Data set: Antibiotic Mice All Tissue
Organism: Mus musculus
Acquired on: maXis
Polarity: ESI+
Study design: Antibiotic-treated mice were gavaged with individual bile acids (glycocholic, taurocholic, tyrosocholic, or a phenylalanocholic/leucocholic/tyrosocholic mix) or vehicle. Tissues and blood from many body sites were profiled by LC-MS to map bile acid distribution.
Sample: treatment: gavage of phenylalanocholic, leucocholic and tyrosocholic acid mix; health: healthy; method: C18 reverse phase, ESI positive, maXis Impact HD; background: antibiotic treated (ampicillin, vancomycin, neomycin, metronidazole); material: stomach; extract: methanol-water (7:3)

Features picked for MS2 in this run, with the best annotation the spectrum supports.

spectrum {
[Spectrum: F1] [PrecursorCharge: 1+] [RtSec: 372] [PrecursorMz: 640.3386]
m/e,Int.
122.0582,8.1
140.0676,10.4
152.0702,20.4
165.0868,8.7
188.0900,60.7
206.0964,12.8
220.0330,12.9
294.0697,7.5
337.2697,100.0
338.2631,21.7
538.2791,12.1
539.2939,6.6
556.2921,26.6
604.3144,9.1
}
Likely formula C29H54NO12P ([M+H]+, ion C29H55NO12P+). Likely class: Glycerophospholipids.
Candidates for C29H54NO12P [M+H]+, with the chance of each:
CCCCCC=CCC=CCCCCCCCC(=O)OCC(O)COP(=O)(O)OCCNCC1(O)OCC(O)C(O)C1O 44%
CCCCCC=CCC=CCCCCCCCC(=O)OC(CO)COP(=O)(O)OCCNCC1(O)OCC(O)C(O)C1O 27%
Hexosyl LPE 18:2, CCCCCC=CCC=CCCCCCCCC(=O)OC(CO)COP(=O)(O)OCCNC1OC(CO)C(O)C(O)C1O 6%
not listed 23%
Peak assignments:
539.2939 = C25H48O10P+
337.2697 = C21H37O3+
206.0964 = C15H12N+
188.0900 = C8H14NO4+
152.0702 = C8H10NO2+
122.0582 = C7H8NO+

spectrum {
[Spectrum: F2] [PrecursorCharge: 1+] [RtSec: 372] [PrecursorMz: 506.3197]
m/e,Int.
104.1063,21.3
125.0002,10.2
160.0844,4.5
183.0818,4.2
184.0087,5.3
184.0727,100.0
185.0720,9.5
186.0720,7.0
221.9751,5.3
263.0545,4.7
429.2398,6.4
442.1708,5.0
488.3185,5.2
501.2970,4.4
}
[M+H]+ of LPC 17:2, C25H48NO7P (rule-based lipid annotation).
Peak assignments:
429.2398 = C22H38O6P+ (loss of C3H11NO)
125.0002 = C2H6O4P+
104.1063 = C5H14NO+

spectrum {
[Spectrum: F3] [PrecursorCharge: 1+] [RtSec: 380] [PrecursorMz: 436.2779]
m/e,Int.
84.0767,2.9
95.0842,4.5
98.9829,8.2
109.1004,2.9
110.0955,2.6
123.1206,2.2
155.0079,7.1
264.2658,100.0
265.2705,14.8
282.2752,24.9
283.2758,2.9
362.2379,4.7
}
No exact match. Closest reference: LPE O-16:1 ([M+H]+ 438.2979), shifted by -2.0157 (-H2). Formula C21H42NO6P, [M+H]+. Reads as two fewer hydrogens (one more ring or double bond). The formula is firmer than the structure.
Peak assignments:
282.2752 = C18H36NO+
264.2658 = C18H34N+
155.0079 = C3H8O5P+
109.1004 = C8H13+
98.9829 = H4O4P+
95.0842 = C7H11+

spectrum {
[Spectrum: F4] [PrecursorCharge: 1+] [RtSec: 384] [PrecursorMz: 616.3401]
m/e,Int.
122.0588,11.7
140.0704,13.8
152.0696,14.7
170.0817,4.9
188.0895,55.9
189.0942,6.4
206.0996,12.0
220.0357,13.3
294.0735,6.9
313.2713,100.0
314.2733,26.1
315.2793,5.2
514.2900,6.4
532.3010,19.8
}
Likely formula C27H54NO12P ([M+H]+, ion C27H55NO12P+). Likely class: Glycerophospholipids.
Candidates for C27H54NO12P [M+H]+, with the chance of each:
CCCCCCCCCCCCCCCC(=O)OCC(O)COP(=O)(O)OCCNCC1(O)OCC(O)C(O)C1O 23%
CCCCCCCCCCCCCCCC(=O)OC(CO)COP(=O)(O)OCCNCC1(O)OCC(O)C(O)C1O 9%
not listed 68%
Peak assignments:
532.3010 = C26H47NO8P+ (loss of CH8O4)
514.2900 = C26H45NO7P+
313.2713 = C19H37O3+
220.0357 = C7H11NO5P+
206.0996 = C8H16NO5+
188.0895 = C8H14NO4+
170.0817 = C8H12NO3+
152.0696 = C8H10NO2+
140.0704 = C7H10NO2+
122.0588 = C7H8NO+

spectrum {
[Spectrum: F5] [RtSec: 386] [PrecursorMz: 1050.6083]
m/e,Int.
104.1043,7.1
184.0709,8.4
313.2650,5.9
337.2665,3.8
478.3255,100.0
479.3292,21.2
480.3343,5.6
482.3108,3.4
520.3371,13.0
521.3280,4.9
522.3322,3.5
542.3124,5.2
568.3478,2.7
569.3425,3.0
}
No annotation.
